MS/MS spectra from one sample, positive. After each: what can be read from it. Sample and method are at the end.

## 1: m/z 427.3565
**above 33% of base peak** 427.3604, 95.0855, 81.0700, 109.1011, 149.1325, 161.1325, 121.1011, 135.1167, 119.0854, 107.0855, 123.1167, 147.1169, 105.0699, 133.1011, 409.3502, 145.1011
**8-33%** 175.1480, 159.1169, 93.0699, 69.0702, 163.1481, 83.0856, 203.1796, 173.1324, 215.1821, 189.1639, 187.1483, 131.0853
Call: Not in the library, but it fragments like Allobetulin (CC1(C)CCC23CCC4(C)C(CCC5C6(C)CCC(O)C(C)(C)C6CCC54C)C2C1OC3) offset by -16.0313 = -CH4. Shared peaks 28, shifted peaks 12. Likely C29H46O2, observed as [M+H]+. The scaffold is a hypothesis. It comes off at 5.9 min.
Peak formulas, by exact mass: 69.0702: C5H9+ | 81.0700: C6H9+ | 83.0856: C6H11+ | 93.0699: C7H9+ | 95.0855: C7H11+ | 105.0699: C8H9+ | 107.0855: C8H11+ | 109.1011: C8H13+ | 119.0854: C9H11+ | 123.1167: C9H15+ | 131.0853: C10H11+ | 145.1011: C11H13+ | 149.1325: C11H17+ | 159.1169: C12H15+ | 161.1325: C12H17+ | 163.1481: C12H19+ | 173.1324: C13H17+ | 175.1480: C13H19+ | 187.1483: C14H19+ | 189.1639: C14H21+ | 203.1796: C15H23+ | 427.3604: precursor

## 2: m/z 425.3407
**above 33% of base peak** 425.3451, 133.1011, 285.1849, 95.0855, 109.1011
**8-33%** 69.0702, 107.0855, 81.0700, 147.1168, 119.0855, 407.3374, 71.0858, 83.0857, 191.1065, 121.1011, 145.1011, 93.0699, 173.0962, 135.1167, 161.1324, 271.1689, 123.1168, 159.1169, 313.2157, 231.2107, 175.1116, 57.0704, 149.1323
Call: No annotation. It comes off at 5.9 min.

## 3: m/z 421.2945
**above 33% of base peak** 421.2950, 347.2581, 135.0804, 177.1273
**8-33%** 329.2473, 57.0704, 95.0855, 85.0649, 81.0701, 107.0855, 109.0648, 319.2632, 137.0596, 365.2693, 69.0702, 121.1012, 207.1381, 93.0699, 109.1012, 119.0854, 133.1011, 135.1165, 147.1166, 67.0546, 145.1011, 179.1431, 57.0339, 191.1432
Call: Ion formula probably C25H41O5+. Confidence 0.77. It comes off at 6.0 min.
Peak formulas, by exact mass: 57.0339: C3H5O+ | 57.0704: C4H9+ | 67.0546: C5H7+ | 69.0702: C5H9+ | 81.0701: C6H9+ | 85.0649: C5H9O+ | 93.0699: C7H9+ | 95.0855: C7H11+ | 107.0855: C8H11+ | 109.0648: C7H9O+ | 109.1012: C8H13+ | 119.0854: C9H11+ | 135.0804: C9H11O+ | 137.0596: C8H9O2+ | 145.1011: C11H13+ | 177.1273: C12H17O+ | 179.1431: C12H19O+ | 191.1432: C13H19O+ | 207.1381: C13H19O2+ | 319.2632: C21H35O2+ | 329.2473: C22H33O2+ | 347.2581: C22H35O3+ | 365.2693: C22H37O4+ | 421.2950: precursor

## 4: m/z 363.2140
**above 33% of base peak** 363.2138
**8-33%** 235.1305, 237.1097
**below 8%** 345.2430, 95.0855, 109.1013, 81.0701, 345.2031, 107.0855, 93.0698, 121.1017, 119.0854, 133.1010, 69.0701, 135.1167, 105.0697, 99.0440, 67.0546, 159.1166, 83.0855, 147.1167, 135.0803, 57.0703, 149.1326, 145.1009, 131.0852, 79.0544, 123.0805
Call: C19H32NaO5+; most likely C19H32O5 as [M+Na]+. No structure assigned. Confidence 0.95. It comes off at 6.0 min.
Peak formulas, by exact mass: 69.0701: C5H9+ | 81.0701: C6H9+ | 93.0698: C7H9+ | 95.0855: C7H11+ | 107.0855: C8H11+ | 109.1013: C8H13+ | 119.0854: C9H11+ | 235.1305: C12H20NaO3+ | 237.1097: C11H18NaO4+ | 345.2031: C19H30NaO4+ | 363.2138: precursor

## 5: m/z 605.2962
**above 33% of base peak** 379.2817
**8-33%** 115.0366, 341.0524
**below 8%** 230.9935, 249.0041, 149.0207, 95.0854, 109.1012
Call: C27H50NaO11S+; most likely C27H50O11S as [M+Na]+. No structure assigned. Likely class: Glycerolipids. Confidence 0.95. It comes off at 6.2 min.
Peak formulas, by exact mass: 115.0366: C3H8NaO3+ | 149.0207: C6H6NaO3+ | 230.9935: C6H8NaO6S+ | 249.0041: C6H10NaO7S+ | 379.2817: C21H40NaO4+

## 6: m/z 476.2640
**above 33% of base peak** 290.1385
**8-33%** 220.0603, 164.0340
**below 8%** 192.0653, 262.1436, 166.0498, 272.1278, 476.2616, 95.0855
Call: Ion formula probably C26H38NO7+. Confidence 0.59. It comes off at 6.2 min.
Peak formulas, by exact mass: 164.0340: C8H6NO3+ | 192.0653: C10H10NO3+ | 220.0603: C11H10NO4+ | 262.1436: C15H20NO3+ | 290.1385: C16H20NO4+ | 476.2616: precursor

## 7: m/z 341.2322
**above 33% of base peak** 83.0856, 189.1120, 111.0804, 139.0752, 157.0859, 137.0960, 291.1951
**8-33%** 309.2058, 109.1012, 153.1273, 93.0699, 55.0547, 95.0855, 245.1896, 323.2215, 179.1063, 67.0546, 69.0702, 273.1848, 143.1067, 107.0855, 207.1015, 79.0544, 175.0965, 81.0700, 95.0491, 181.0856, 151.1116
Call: The ion is C19H33O5+. Confidence 0.98. It comes off at 6.4 min.
Peak formulas, by exact mass: 55.0547: C4H7+ | 67.0546: C5H7+ | 69.0702: C5H9+ | 79.0544: C6H7+ | 81.0700: C6H9+ | 83.0856: C6H11+ | 93.0699: C7H9+ | 95.0491: C6H7O+ | 95.0855: C7H11+ | 107.0855: C8H11+ | 109.1012: C8H13+ | 111.0804: C7H11O+ | 137.0960: C9H13O+ | 139.0752: C8H11O2+ | 143.1067: C8H15O2+ | 151.1116: C10H15O+ | 153.1273: C10H17O+ | 157.0859: C8H13O3+ | 175.0965: C8H15O4+ | 179.1063: C11H15O2+ | 181.0856: C10H13O3+ | 189.1120: C9H17O4+ | 245.1896: C17H25O+ | 273.1848: C18H25O2+ | 291.1951: C18H27O3+ | 309.2058: C18H29O4+ | 323.2215: C19H31O4+

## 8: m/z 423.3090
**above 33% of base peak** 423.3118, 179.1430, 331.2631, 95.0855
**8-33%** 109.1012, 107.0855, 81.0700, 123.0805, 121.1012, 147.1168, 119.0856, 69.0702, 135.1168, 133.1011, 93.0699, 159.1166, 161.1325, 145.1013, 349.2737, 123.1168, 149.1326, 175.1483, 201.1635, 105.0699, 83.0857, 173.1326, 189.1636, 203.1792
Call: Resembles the [M+H]+ spectrum of MG 18:3 (m/z 353.2686); the precursor differs by +C4H6O. 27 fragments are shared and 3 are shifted. Ion C25H43O5+, neutral C25H42O5. Treat the relationship as a lead only. It comes off at 6.5 min.
Peak formulas, by exact mass: 69.0702: C5H9+ | 81.0700: C6H9+ | 83.0857: C6H11+ | 93.0699: C7H9+ | 95.0855: C7H11+ | 105.0699: C8H9+ | 107.0855: C8H11+ | 109.1012: C8H13+ | 119.0856: C9H11+ | 123.1168: C9H15+ | 145.1013: C11H13+ | 149.1326: C11H17+ | 159.1166: C12H15+ | 161.1325: C12H17+ | 173.1326: C13H17+ | 175.1483: C13H19+ | 179.1430: C12H19O+ | 201.1635: C15H21+ | 331.2631: C22H35O2+ | 423.3118: precursor

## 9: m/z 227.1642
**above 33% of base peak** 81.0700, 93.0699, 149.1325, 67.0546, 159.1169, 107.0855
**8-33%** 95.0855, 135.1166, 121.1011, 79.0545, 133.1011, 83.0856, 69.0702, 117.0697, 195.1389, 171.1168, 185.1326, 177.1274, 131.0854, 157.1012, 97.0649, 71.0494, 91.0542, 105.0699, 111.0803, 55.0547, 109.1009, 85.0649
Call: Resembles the [M+H]+ spectrum of FA 18:3;O (m/z 295.2268); the precursor differs by -C5H8. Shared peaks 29, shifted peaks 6. Ion C13H23O3+, neutral C13H22O3. The scaffold is a hypothesis. It comes off at 6.7 min.
Peak formulas, by exact mass: 55.0547: C4H7+ | 67.0546: C5H7+ | 69.0702: C5H9+ | 71.0494: C4H7O+ | 79.0545: C6H7+ | 81.0700: C6H9+ | 83.0856: C6H11+ | 85.0649: C5H9O+ | 91.0542: C7H7+ | 93.0699: C7H9+ | 95.0855: C7H11+ | 97.0649: C6H9O+ | 105.0699: C8H9+ | 107.0855: C8H11+ | 109.1009: C8H13+ | 111.0803: C7H11O+ | 117.0697: C9H9+ | 131.0854: C10H11+ | 149.1325: C11H17+ | 159.1169: C12H15+

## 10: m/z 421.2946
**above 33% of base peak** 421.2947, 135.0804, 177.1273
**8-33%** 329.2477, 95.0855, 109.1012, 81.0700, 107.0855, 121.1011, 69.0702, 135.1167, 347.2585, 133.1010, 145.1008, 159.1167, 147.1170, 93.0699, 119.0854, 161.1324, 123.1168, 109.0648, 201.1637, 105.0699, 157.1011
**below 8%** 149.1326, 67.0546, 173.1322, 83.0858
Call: The ion is C25H41O5+. Confidence 0.92. It comes off at 6.8 min.
Peak formulas, by exact mass: 67.0546: C5H7+ | 69.0702: C5H9+ | 81.0700: C6H9+ | 83.0858: C6H11+ | 93.0699: C7H9+ | 95.0855: C7H11+ | 105.0699: C8H9+ | 107.0855: C8H11+ | 109.0648: C7H9O+ | 109.1012: C8H13+ | 119.0854: C9H11+ | 123.1168: C9H15+ | 135.0804: C9H11O+ | 145.1008: C11H13+ | 149.1326: C11H17+ | 157.1011: C12H13+ | 159.1167: C12H15+ | 161.1324: C12H17+ | 173.1322: C13H17+ | 177.1273: C12H17O+ | 201.1637: C15H21+ | 329.2477: C22H33O2+ | 347.2585: C22H35O3+ | 421.2947: precursor

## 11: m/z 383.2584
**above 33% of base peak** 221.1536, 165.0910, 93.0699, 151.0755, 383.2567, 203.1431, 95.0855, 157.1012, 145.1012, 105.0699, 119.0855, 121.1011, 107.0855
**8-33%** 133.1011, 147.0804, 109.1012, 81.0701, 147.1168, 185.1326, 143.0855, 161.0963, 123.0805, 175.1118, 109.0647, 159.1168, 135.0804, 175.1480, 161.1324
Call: The ion is C25H35O3+. Confidence 1.00. It comes off at 6.9 min.
Peak formulas, by exact mass: 81.0701: C6H9+ | 93.0699: C7H9+ | 95.0855: C7H11+ | 105.0699: C8H9+ | 107.0855: C8H11+ | 109.0647: C7H9O+ | 109.1012: C8H13+ | 119.0855: C9H11+ | 123.0805: C8H11O+ | 135.0804: C9H11O+ | 143.0855: C11H11+ | 145.1012: C11H13+ | 147.0804: C10H11O+ | 151.0755: C9H11O2+ | 157.1012: C12H13+ | 159.1168: C12H15+ | 161.0963: C11H13O+ | 161.1324: C12H17+ | 165.0910: C10H13O2+ | 175.1118: C12H15O+ | 175.1480: C13H19+ | 185.1326: C14H17+ | 203.1431: C14H19O+ | 221.1536: C14H21O2+ | 383.2567: precursor

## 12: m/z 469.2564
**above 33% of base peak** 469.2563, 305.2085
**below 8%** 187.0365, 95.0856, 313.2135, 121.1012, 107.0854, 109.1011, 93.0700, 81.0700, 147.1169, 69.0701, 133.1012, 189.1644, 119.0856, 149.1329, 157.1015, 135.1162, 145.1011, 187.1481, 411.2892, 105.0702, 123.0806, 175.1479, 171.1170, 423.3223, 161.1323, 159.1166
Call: C26H38NaO6+; most likely C26H38O6 as [M+Na]+. No structure assigned. Confidence 0.96. It comes off at 6.9 min.
Peak formulas, by exact mass: 69.0701: C5H9+ | 81.0700: C6H9+ | 93.0700: C7H9+ | 95.0856: C7H11+ | 107.0854: C8H11+ | 109.1011: C8H13+ | 187.0365: C9H8NaO3+ | 305.2085: C17H30NaO3+ | 313.2135: C19H30NaO2+ | 469.2563: precursor

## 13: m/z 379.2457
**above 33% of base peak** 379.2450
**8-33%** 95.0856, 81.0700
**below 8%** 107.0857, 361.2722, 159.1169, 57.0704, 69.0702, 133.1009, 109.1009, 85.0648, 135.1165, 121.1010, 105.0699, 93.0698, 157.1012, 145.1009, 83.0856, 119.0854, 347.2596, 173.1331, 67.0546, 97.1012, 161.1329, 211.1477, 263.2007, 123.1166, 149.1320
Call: The ion is C20H36NaO5+. This ion alone may not settle the call. Confidence 0.90. It comes off at 7.1 min.
Peak formulas, by exact mass: 57.0704: C4H9+ | 67.0546: C5H7+ | 69.0702: C5H9+ | 81.0700: C6H9+ | 83.0856: C6H11+ | 85.0648: C5H9O+ | 93.0698: C7H9+ | 95.0856: C7H11+ | 97.1012: C7H13+ | 105.0699: C8H9+ | 107.0857: C8H11+ | 109.1009: C8H13+ | 119.0854: C9H11+ | 123.1166: C9H15+ | 145.1009: C11H13+ | 149.1320: C11H17+ | 157.1012: C12H13+ | 159.1169: C12H15+ | 161.1329: C12H17+ | 173.1331: C13H17+ | 263.2007: C17H27O2+ | 379.2450: precursor

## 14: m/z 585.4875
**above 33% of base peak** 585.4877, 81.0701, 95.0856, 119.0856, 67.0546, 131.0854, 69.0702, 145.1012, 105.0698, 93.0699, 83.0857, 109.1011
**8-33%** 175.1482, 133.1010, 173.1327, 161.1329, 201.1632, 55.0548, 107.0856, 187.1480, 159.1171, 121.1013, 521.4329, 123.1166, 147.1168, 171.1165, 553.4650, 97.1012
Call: The ion is C38H65O4+. Confidence 0.96. It comes off at 7.3 min.
Peak formulas, by exact mass: 55.0548: C4H7+ | 67.0546: C5H7+ | 69.0702: C5H9+ | 81.0701: C6H9+ | 83.0857: C6H11+ | 93.0699: C7H9+ | 95.0856: C7H11+ | 97.1012: C7H13+ | 105.0698: C8H9+ | 107.0856: C8H11+ | 109.1011: C8H13+ | 119.0856: C9H11+ | 123.1166: C9H15+ | 131.0854: C10H11+ | 145.1012: C11H13+ | 159.1171: C12H15+ | 161.1329: C12H17+ | 171.1165: C13H15+ | 173.1327: C13H17+ | 175.1482: C13H19+ | 187.1480: C14H19+ | 201.1632: C15H21+ | 585.4877: precursor

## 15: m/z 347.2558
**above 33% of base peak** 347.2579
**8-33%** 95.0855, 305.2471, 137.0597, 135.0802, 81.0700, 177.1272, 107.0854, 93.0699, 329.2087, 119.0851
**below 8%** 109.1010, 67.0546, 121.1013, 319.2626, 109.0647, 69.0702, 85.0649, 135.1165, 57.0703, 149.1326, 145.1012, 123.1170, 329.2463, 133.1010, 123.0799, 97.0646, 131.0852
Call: No confident match or formula. It comes off at 7.4 min.

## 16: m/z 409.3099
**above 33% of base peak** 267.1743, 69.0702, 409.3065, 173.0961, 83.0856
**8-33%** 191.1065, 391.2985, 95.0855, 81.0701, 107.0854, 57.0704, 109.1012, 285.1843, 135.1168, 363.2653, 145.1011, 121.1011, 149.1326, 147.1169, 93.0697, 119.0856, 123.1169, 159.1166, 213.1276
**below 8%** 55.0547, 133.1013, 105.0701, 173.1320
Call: No annotation. It comes off at 7.6 min.

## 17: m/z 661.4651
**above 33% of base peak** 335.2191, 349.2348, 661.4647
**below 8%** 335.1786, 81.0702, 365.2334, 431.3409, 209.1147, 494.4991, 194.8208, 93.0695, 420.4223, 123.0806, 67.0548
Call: No annotation. It comes off at 7.7 min.

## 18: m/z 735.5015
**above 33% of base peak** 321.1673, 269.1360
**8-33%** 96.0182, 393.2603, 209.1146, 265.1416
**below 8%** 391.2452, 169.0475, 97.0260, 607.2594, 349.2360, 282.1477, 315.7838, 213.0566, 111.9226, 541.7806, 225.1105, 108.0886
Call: Unknown. It comes off at 7.9 min.

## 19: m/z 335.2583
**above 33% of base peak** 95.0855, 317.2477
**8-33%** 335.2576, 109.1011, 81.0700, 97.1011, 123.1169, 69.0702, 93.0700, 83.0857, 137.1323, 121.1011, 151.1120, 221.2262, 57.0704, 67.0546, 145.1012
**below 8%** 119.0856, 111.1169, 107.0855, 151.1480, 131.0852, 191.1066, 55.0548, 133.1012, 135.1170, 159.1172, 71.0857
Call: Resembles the [M+H-H2O]+ spectrum of FA 20:2;O (m/z 307.2632); the precursor differs by +CO. 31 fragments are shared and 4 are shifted. That gives C21H35O3+. The link is tentative. It comes off at 8.0 min.
Peak formulas, by exact mass: 55.0548: C4H7+ | 57.0704: C4H9+ | 67.0546: C5H7+ | 69.0702: C5H9+ | 71.0857: C5H11+ | 81.0700: C6H9+ | 83.0857: C6H11+ | 93.0700: C7H9+ | 95.0855: C7H11+ | 97.1011: C7H13+ | 107.0855: C8H11+ | 109.1011: C8H13+ | 111.1169: C8H15+ | 119.0856: C9H11+ | 123.1169: C9H15+ | 131.0852: C10H11+ | 137.1323: C10H17+ | 145.1012: C11H13+ | 151.1120: C10H15O+ | 151.1480: C11H19+ | 159.1172: C12H15+ | 191.1066: C12H15O2+ | 317.2477: C21H33O2+ | 335.2576: precursor

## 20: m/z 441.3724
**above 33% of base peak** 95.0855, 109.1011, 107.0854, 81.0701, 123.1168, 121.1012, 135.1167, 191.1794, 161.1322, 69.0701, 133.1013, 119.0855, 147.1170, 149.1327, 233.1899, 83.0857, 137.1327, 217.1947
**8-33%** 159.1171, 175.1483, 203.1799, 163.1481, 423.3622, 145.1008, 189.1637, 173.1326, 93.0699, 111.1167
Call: Protopanaxatriol, C30H52O4, [M+H-2H2O]+, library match (level 2). SMILES CC(C)=CCCC(C)(O)C1CCC2(C)C1C(O)CC1C3(C)CCC(O)C(C)(C)C3C(O)CC12C. Class: Prenol lipids. It comes off at 8.3 min.
Peak formulas, by exact mass: 69.0701: C5H9+ | 81.0701: C6H9+ | 83.0857: C6H11+ | 93.0699: C7H9+ | 95.0855: C7H11+ | 107.0854: C8H11+ | 109.1011: C8H13+ | 119.0855: C9H11+ | 123.1168: C9H15+ | 145.1008: C11H13+ | 149.1327: C11H17+ | 159.1171: C12H15+ | 161.1322: C12H17+ | 163.1481: C12H19+ | 173.1326: C13H17+ | 175.1483: C13H19+ | 189.1637: C14H21+ | 191.1794: C14H23+ | 203.1799: C15H23+ | 217.1947: C16H25+ | 423.3622: C30H47O+

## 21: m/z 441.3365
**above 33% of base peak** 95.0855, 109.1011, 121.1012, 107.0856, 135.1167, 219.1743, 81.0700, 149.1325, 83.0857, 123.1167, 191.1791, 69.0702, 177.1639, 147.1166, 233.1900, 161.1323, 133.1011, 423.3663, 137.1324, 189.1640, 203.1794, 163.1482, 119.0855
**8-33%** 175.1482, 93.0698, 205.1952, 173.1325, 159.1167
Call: Level 3: related to the [M+H-H2O]+ ion of Beta-Boswellic acid, CC1CCC2(C)CCC3(C)C(=CCC4C5(C)CCC(O)C(C)(C(=O)O)C5CCC43C)C2C1C, with +O -CH2 (+1.9793 Da). 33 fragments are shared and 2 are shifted. Ion formula C29H45O3+. The scaffold is a hypothesis. It comes off at 8.3 min.
Peak formulas, by exact mass: 69.0702: C5H9+ | 81.0700: C6H9+ | 83.0857: C6H11+ | 93.0698: C7H9+ | 95.0855: C7H11+ | 107.0856: C8H11+ | 109.1011: C8H13+ | 119.0855: C9H11+ | 123.1167: C9H15+ | 137.1324: C10H17+ | 149.1325: C11H17+ | 159.1167: C12H15+ | 161.1323: C12H17+ | 163.1482: C12H19+ | 173.1325: C13H17+ | 175.1482: C13H19+ | 177.1639: C13H21+ | 189.1640: C14H21+ | 191.1791: C14H23+ | 203.1794: C15H23+ | 205.1952: C15H25+ | 219.1743: C15H23O+ | 233.1900: C16H25O+

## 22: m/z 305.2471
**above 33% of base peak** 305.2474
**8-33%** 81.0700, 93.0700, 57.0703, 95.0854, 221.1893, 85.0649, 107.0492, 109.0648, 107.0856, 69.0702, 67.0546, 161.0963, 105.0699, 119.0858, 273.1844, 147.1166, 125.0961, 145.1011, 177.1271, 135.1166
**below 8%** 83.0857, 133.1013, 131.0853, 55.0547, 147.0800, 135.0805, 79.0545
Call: The ion is C20H33O2+. Confidence 0.99. It comes off at 8.6 min.
Peak formulas, by exact mass: 55.0547: C4H7+ | 57.0703: C4H9+ | 67.0546: C5H7+ | 69.0702: C5H9+ | 79.0545: C6H7+ | 81.0700: C6H9+ | 83.0857: C6H11+ | 85.0649: C5H9O+ | 93.0700: C7H9+ | 95.0854: C7H11+ | 105.0699: C8H9+ | 107.0492: C7H7O+ | 107.0856: C8H11+ | 109.0648: C7H9O+ | 119.0858: C9H11+ | 125.0961: C8H13O+ | 131.0853: C10H11+ | 135.0805: C9H11O+ | 145.1011: C11H13+ | 147.0800: C10H11O+ | 161.0963: C11H13O+ | 177.1271: C12H17O+ | 221.1893: C15H25O+ | 305.2474: precursor

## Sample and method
Source given for the study: environmental samples
MS platform: Q Exactive
Method: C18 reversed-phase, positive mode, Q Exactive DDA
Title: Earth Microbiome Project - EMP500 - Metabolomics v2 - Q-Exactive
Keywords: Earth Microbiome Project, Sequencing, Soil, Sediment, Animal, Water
